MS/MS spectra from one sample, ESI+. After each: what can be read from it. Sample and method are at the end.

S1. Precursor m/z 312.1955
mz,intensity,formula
67.054,4,
81.069,3,
120.045,2,
159.068,6,
172.076,7,C11H10NO+
174.055,4,
175.062,3,
178.032,4,
183.068,7,
184.076,100,C12H10NO+
185.083,57,C12H11NO+•
186.089,8,
188.071,5,C11H10NO2+
190.032,6,
196.075,10,C13H10NO+
198.092,18,C13H12NO+
199.100,9,
200.071,3,
200.105,5,
210.090,5,
212.107,3,
224.107,3,
238.123,4,C16H16NO+ loss of C4H10O
284.201,3,
294.186,2,
296.331,2,
298.090,5,
312.196,54,C20H26NO2+ (precursor)
Assignment: C20H26NO2+ fits the precursor and fragments; [M+H]+ of C20H25NO2. Structure not assigned. tR 22.3 min.

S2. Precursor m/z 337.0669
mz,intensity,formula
86.990,3,
100.022,13,C4H6NS+
116.071,23,C5H10NO2+
120.044,5,C7H6NO+
132.048,2,
160.043,60,C6H10NO2S+
161.046,4,
178.032,60,C9H8NOS+
179.036,7,
180.029,3,
186.059,32,C8H12NO2S+
187.062,2,
190.032,77,
191.037,9,
192.028,2,
192.047,2,
219.059,100,C11H11N2OS+
220.044,3,
220.062,15,
221.055,4,
222.005,17,C10H8NOS2+
223.008,2,
224.000,2,
224.020,2,
236.021,5,C11H10NOS2+
263.082,4,
277.047,4,C13H13N2OS2+ loss of C2H4O2
337.067,17,C15H17N2O3S2+ (precursor)
Assignment: C15H17N2O3S2+; most likely C15H16N2O3S2 as [M+H]+. No structure assigned. tR 22.5 min.

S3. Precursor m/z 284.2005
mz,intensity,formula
69.070,2,C5H9+
83.086,1,C6H11+
159.068,7,C10H9NO+•
160.075,3,C10H10NO+
172.076,4,C11H10NO+
173.082,1,
174.055,1,
175.064,2,
184.076,1,C12H10NO+
185.084,1,C12H11NO+•
186.055,1,
186.092,3,C12H12NO+ loss of C7H14
188.071,1,
198.092,2,C13H12NO+ loss of C6H14
199.099,2,C13H13NO+•
200.108,2,C13H14NO+ loss of C6H12
201.110,1,
202.087,1,
212.107,1,C14H14NO+ loss of C5H12
214.123,1,C14H16NO+ loss of C5H10
264.139,1,
284.201,100,C19H26NO+ (precursor)
Assignment: C19H26NO+; most likely C19H25NO as [M+H]+. No structure assigned. tR 22.5 min.
Possible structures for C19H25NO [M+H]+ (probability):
  CCCCCCCC=CCc1cc(=O)c2ccccc2[nH]1 (in silico) (0.10)
  something else (0.90)

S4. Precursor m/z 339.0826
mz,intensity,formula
70.995,2,C3H3S+
100.022,1,C4H6NS+
120.045,4,C7H6NO+
126.037,2,C6H8NS+
158.064,4,C7H12NOS+
160.043,47,C6H10NO2S+
161.046,4,
162.039,2,
175.087,1,
178.032,2,
180.048,8,C9H10NOS+
186.059,100,C8H12NO2S+
187.062,10,
188.055,4,
190.032,96,
191.036,13,
192.028,4,
192.047,2,
203.027,2,
219.059,2,
220.047,2,
220.067,3,
222.004,4,C10H8NOS2+
224.020,2,
339.084,12,C15H19N2O3S2+ (precursor)
Assignment: [M+H]+ of C15H18N2O3S2. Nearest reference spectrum Pyochelin Methyl Ester, COC(=O)C1CSC(C2CSC(c3ccccc3O)=N2)N1C; the fit is partial, so an isomer is as likely. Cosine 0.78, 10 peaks. tR 22.7 min.

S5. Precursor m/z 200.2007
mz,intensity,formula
56.965,3,
57.070,2,C4H9+
67.053,3,
69.071,2,C5H9+
71.049,3,C4H7O+
71.085,10,C5H11+
74.060,18,C3H8NO+
81.070,4,C6H9+
83.085,8,C6H11+
84.959,13,
88.076,47,C4H10NO+
89.079,4,
91.053,2,
95.085,8,C7H11+
100.076,3,C5H10NO+
101.026,2,
102.092,23,C5H12NO+ loss of C7H14
105.046,4,
114.971,6,
115.981,3,
116.106,6,
120.046,3,
129.070,4,
131.001,4,
145.102,4,
157.100,4,
183.117,3,
200.201,100,C12H26NO+ (precursor)
Assignment: C12H26NO+; most likely C12H25NO as [M+H]+. No structure assigned. tR 22.7 min.
Possible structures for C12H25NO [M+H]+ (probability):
  Dodecanamide, CCCCCCCCCCCC(N)=O (0.49)
  something else (0.51)

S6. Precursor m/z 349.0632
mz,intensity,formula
120.044,4,C7H6NO+
146.023,1,
178.031,1,C9H8NOS+
186.056,2,C11H8NO2+
190.032,2,
191.040,1,
198.055,2,C12H8NO2+
202.033,1,C11H8NOS+
204.046,1,
213.065,1,C12H9N2O2+
222.022,1,C10H8NO3S+
230.027,14,C12H8NO2S+
231.033,3,
232.022,1,
255.022,1,
293.073,1,
302.067,1,
303.076,1,C18H11N2O3+ loss of CH2S
307.054,4,C17H11N2O2S+ loss of C2H2O
308.058,1,
317.093,1,C19H13N2O3+ loss of S
321.070,3,C18H13N2O2S+ loss of CO
322.076,1,
329.059,1,
331.054,2,C19H11N2O2S+ loss of H2O
349.064,100,C19H13N2O3S+ (precursor)
Assignment: C19H13N2O3S+; most likely C19H12N2O3S as [M+H]+. No structure assigned. tR 22.9 min.

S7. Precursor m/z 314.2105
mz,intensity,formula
69.070,2,
81.070,1,
95.085,1,
132.045,1,C8H6NO+
159.068,8,C10H9NO+•
160.075,4,C10H10NO+
162.055,4,C9H8NO2+
172.076,9,C11H10NO+
173.081,2,
174.055,4,C10H8NO2+
175.062,2,C10H9NO2+•
183.068,2,C12H9NO+•
184.076,5,C12H10NO+
185.082,2,
186.091,3,C12H12NO+
188.071,3,C11H10NO2+
196.076,2,
198.091,5,C13H12NO+
199.098,2,C13H13NO+•
200.107,2,C13H14NO+
202.086,4,C12H12NO2+
210.092,1,
212.107,2,C14H14NO+
216.102,7,C13H14NO2+ loss of C7H14
230.118,3,C14H16NO2+ loss of C6H12
296.201,10,C20H26NO+ loss of H2O
297.205,2,
314.212,100,C20H28NO2+ (precursor)
Assignment: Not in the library, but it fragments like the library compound (CCCCCC=CCc1c(C)c(O)c2ccccc2[n+]1[O-]) offset by +28.0313 = +C2H4. Formula C20H27NO2, [M+H]+. The link is tentative. tR 23.1 min.

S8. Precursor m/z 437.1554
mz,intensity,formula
70.065,7,C4H8N+
82.065,3,
95.086,10,C7H11+
100.022,3,
113.096,4,C7H13O+
128.053,61,C6H10NS+
129.056,4,
130.049,2,
146.027,18,C5H8NO2S+
162.041,2,
172.043,43,C7H10NO2S+
173.046,4,
174.039,2,
180.048,4,C9H10NOS+
190.032,45,
191.036,5,
192.028,2,
192.048,4,
206.031,12,C7H12NO2S2+
212.020,2,
222.005,2,
224.020,6,C10H10NOS2+
230.082,3,
279.062,2,
281.078,3,
325.068,100,C14H17N2O3S2+
326.071,17,
327.065,10,
Assignment: C21H29N2O4S2+; most likely C21H28N2O4S2 as [M+H]+. No structure assigned. Class: Carboxylic acids and derivatives. tR 23.4 min.

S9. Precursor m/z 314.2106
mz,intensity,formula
69.070,1,
132.045,1,C8H6NO+
146.060,1,C9H8NO+
159.068,2,C10H9NO+•
160.076,1,C10H10NO+
162.055,1,C9H8NO2+
172.075,1,C11H10NO+
174.055,2,C10H8NO2+
175.061,1,
183.068,1,
184.076,5,C12H10NO+
185.084,2,C12H11NO+•
186.055,1,C11H8NO2+
186.091,1,C12H12NO+
188.070,2,C11H10NO2+
190.032,1,
196.075,1,
198.091,11,C13H12NO+
199.096,2,
200.106,1,
202.086,1,C12H12NO2+
212.107,2,C14H14NO+
226.123,2,C15H16NO+ loss of C5H12O
240.139,2,C16H18NO+ loss of C4H10O
254.154,2,C17H20NO+ loss of C3H8O
268.170,1,C18H22NO+ loss of C2H6O
296.202,2,C20H26NO+ loss of H2O
314.212,100,C20H28NO2+ (precursor)
Assignment: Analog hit: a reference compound | CCCCCC=CCc1c(C)c(O)c2ccccc2[n+]1[O-] | [M+H]+ | delta +28.0313 | +C2H4. Ion C20H28NO2+, neutral C20H27NO2. Treat the relationship as a lead only. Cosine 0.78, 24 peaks. tR 24.0 min.

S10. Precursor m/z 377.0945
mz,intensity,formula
121.032,1,
178.032,18,C3H9NNaO6+
179.035,2,
184.076,27,C12H10NO+
185.079,3,
195.092,1,
202.086,16,C12H12NO2+
203.091,2,
212.053,5,C7H11NNaO5+
230.064,1,
242.063,2,
260.074,1,
304.079,1,
314.087,1,
316.067,1,
321.037,1,
331.090,23,C14H16N2NaO6+ loss of CH2O2
332.093,5,
333.091,1,
333.124,1,
339.048,1,
349.064,3,
350.069,1,
359.085,76,C15H16N2NaO7+ loss of H2O
360.088,20,
361.098,6,
362.103,1,
377.096,100,C15H18N2NaO8+ (precursor)
Assignment: Formula only (level 4): C15H18N2O8, [M+Na]+. tR 24.0 min.

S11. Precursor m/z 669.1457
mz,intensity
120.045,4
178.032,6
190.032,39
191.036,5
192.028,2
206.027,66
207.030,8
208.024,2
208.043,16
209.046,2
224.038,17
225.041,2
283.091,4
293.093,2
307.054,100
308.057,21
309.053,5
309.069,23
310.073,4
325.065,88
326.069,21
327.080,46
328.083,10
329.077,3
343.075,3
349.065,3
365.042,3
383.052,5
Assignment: Unassigned. tR 24.7 min.

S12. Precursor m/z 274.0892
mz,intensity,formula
85.011,8,C4H5S+
93.070,9,C7H9+
110.096,4,C7H12N+
120.045,6,C7H6NO+
127.058,5,C7H11S+
137.006,38,C7H5OS+
137.043,3,C8H9S+
138.009,3,
138.091,5,C8H12NO+
155.053,2,C8H11OS+
178.032,3,C9H8NOS+ loss of C6H8O
190.032,48,
191.039,11,
192.028,2,
204.049,4,C11H10NOS+ loss of C4H6O
216.048,2,C12H10NOS+ loss of C3H6O
217.056,3,
227.040,2,
230.064,3,C13H12NOS+ loss of C2H4O
231.072,5,C13H13NOS+•
241.056,6,C14H11NOS+•
246.095,36,C14H16NOS+ loss of CO
247.098,7,
256.079,48,C15H14NOS+ loss of H2O
257.083,9,
259.067,5,
272.201,3,
274.090,100,C15H16NO2S+ (precursor)
Assignment: C15H16NO2S+; most likely C15H15NO2S as [M+H]+. No structure assigned. tR 24.8 min.

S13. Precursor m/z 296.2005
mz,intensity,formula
67.054,1,C5H7+
81.070,1,C6H9+
95.086,1,C7H11+
120.044,1,C7H6NO+
159.069,3,C10H9NO+•
160.074,1,
172.076,7,C11H10NO+
173.081,1,
174.055,1,
183.068,3,C12H9NO+•
184.076,7,C12H10NO+
185.083,5,C12H11NO+•
186.092,2,C12H12NO+
196.076,3,C13H10NO+
197.083,3,C13H11NO+•
198.092,4,C13H12NO+ loss of C7H14
199.099,1,C13H13NO+•
210.092,5,C14H12NO+ loss of C6H14
211.100,4,C14H13NO+•
212.107,2,C14H14NO+ loss of C6H12
224.107,2,C15H14NO+ loss of C5H12
225.115,2,C15H15NO+•
226.123,1,C15H16NO+ loss of C5H10
243.158,1,
244.162,1,
296.201,100,C20H26NO+ (precursor)
Assignment: Level 4: C20H26NO+. tR 24.9 min.

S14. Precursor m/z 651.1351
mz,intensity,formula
120.045,2,
190.033,2,
307.054,10,
308.057,2,
319.055,2,
325.065,10,
326.069,2,
360.081,3,
365.042,19,
366.045,5,
367.057,34,
368.060,8,
369.055,3,
377.041,5,
378.091,13,
379.094,3,
395.053,5,
470.100,3,
480.102,6,C27H18N3O4S+
481.105,2,
496.079,100,C27H18N3O3S2+
497.082,33,
498.079,13,
499.080,3,
514.090,63,C27H20N3O4S2+
515.093,21,
516.089,8,
517.090,2,
Assignment: C34H27N4O6S2+; most likely C34H26N4O6S2 as [M+H]+. No structure assigned. tR 25.1 min.

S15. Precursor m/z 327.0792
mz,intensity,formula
92.049,3,
120.045,100,C7H6NO+
121.048,9,
137.006,23,C7H5OS+
138.055,8,C7H8NO2+
175.027,3,
178.032,6,C9H8NOS+
189.025,11,C10H7NOS+•
190.032,29,
191.037,5,
198.030,5,
204.012,3,
214.033,4,C12H8NOS+
218.035,3,
222.023,3,
224.082,3,
226.032,3,
241.043,3,
258.005,8,
263.082,4,
279.059,3,
281.075,3,
291.059,4,C17H11N2OS+ loss of 2 H2O
307.054,40,
308.058,10,
309.049,4,
316.067,4,
319.053,5,
Assignment: The ion is C17H15N2O3S+. tR 25.2 min.

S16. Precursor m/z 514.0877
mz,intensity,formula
120.045,13,C7H6NO+
174.055,12,C10H8NO2+
178.033,11,C9H8NOS+
190.032,12,
222.023,9,C10H8NO3S+
258.005,7,C13H8NOS2+
262.000,9,C12H8NO2S2+
303.026,26,
307.054,13,
319.054,20,
337.064,9,
349.065,10,C19H13N2O3S+
359.087,12,C21H15N2O2S+
360.081,14,C20H14N3O2S+
365.043,41,C19H13N2O2S2+
366.046,14,
367.057,18,C19H15N2O2S2+
376.078,7,
377.042,29,C20H13N2O2S2+
377.097,7,C21H17N2O3S+
378.044,10,
378.091,20,C20H16N3O3S+
395.053,10,C20H15N2O3S2+
401.258,7,
496.079,100,C27H18N3O3S2+ loss of H2O
497.082,34,
498.075,11,
514.090,28,C27H20N3O4S2+ (precursor)
Assignment: The ion is C27H20N3O4S2+. May be an in-source fragment. tR 25.4 min.

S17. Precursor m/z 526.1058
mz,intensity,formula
89.059,6,
120.044,5,C7H6NO+
247.206,4,
301.043,4,C15H7F2N2O3+
329.038,7,
337.065,7,
340.072,9,
347.049,12,
357.034,7,
379.075,4,
404.102,14,
420.081,8,
422.096,4,
432.098,33,
433.101,9,
448.076,81,
449.079,23,
450.078,6,
466.087,7,
476.071,100,
477.074,32,
478.073,9,
494.081,43,
495.084,13,
496.083,4,
508.097,45,C26H12F2N7O3+ loss of H2O
509.100,14,
510.098,5,
Assignment: Level 4: C26H13F2N7O4 | [M+H]+. tR 25.7 min.

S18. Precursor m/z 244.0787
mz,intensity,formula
58.995,1,
65.038,1,
70.028,1,
71.086,1,
79.054,2,C6H7+
81.070,3,C6H9+
85.010,1,
91.054,23,C7H7+
92.061,3,C7H8+•
97.010,10,C5H5S+
119.059,1,
120.045,2,C7H6NO+
125.042,11,C7H9S+
126.046,2,
137.005,1,
143.998,1,
178.034,2,
185.032,1,
190.033,2,
203.040,1,
207.033,1,
228.140,1,
229.056,3,C13H11NOS+•
230.061,1,
231.074,1,
234.004,1,
235.068,1,
244.080,100,C14H14NOS+ (precursor)
Assignment: The ion is C14H14NOS+. tR 25.8 min.

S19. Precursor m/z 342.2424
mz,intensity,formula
69.070,2,C5H9+
81.070,1,C6H9+
120.044,2,C7H6NO+
159.068,3,C10H9NO+•
160.075,1,C10H10NO+
172.076,3,C11H10NO+
178.032,3,
184.075,2,
186.091,2,C12H12NO+
188.072,1,
190.031,2,
196.077,1,
198.091,4,C13H12NO+
199.098,1,
200.107,2,C13H14NO+
212.107,2,C14H14NO+
216.102,1,C13H14NO2+
228.138,1,C15H18NO+
230.118,2,C14H16NO2+
234.004,1,
238.123,1,
244.133,4,C15H18NO2+ loss of C7H14
258.149,1,C16H20NO2+ loss of C6H12
263.084,1,
266.118,2,
324.232,10,C22H30NO+ loss of H2O
325.235,3,
342.243,100,C22H32NO2+ (precursor)
Assignment: C22H32NO2+; most likely C22H31NO2 as [M+H]+. No structure assigned. tR 26.4 min.

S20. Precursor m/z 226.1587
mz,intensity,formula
92.050,1,C6H6N+
93.057,2,C6H7N+•
134.097,14,C9H12N+ loss of C7H8
135.100,1,
148.112,1,C10H14N+ loss of C6H6
149.120,2,C10H15N+•
170.097,4,C12H12N+ loss of C4H8
171.099,1,
178.032,1,
210.128,2,C15H16N+ loss of CH4
211.136,1,
226.159,100,C16H20N+ (precursor)
Assignment: The ion is C16H20N+. Class: Benzene and substituted derivatives. tR 26.4 min.

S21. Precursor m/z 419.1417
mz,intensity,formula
120.045,3,
137.006,2,
147.081,1,
163.058,2,
188.054,1,
190.033,2,
218.064,1,
224.108,2,
227.095,2,
242.118,100,C15H16NO2+
243.121,16,
244.124,2,
248.107,4,
282.095,25,C17H16NOS+
283.098,4,
284.092,1,
289.009,1,
372.093,5,
373.098,1,
401.132,5,C24H21N2O2S+ loss of H2O
402.135,2,
Assignment: C24H23N2O3S+; most likely C24H22N2O3S as [M+H]+. No structure assigned. tR 26.7 min.

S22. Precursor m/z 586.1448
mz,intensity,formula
120.045,9,
190.033,17,
220.044,8,
222.059,12,
228.048,14,
229.098,7,
246.059,7,
309.070,6,
347.086,39,
348.089,9,
349.100,6,
365.096,100,
366.099,22,
377.096,65,
378.100,16,
391.112,16,
401.096,10,
405.073,8,
417.073,54,
418.076,14,
435.083,10,
518.100,7,C19H14F2N9O7+ loss of CH8O3
536.111,25,C19H16F2N9O8+ loss of CH6O2
537.114,10,
554.122,42,C19H18F2N9O9+ loss of CH4O
555.124,15,
568.137,10,C20H20F2N9O9+ loss of H2O
586.147,25,C20H22F2N9O10+ (precursor)
Assignment: Formula C20H21F2N9O10 ([M+H]+), rings plus double bonds: 14. No structure assigned. tR 27.6 min.

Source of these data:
Organism or sample type: Pseudomonas aeruginosa
Acquired on: maXis
Preparation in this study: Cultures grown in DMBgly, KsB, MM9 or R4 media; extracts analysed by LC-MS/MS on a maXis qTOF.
Strain: TUEPA
Medium: DMBgly
Project: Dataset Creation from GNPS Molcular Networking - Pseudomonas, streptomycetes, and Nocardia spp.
Keywords: paired omics, Pseudomonas, Nocardia, Streptomycetes
Accession: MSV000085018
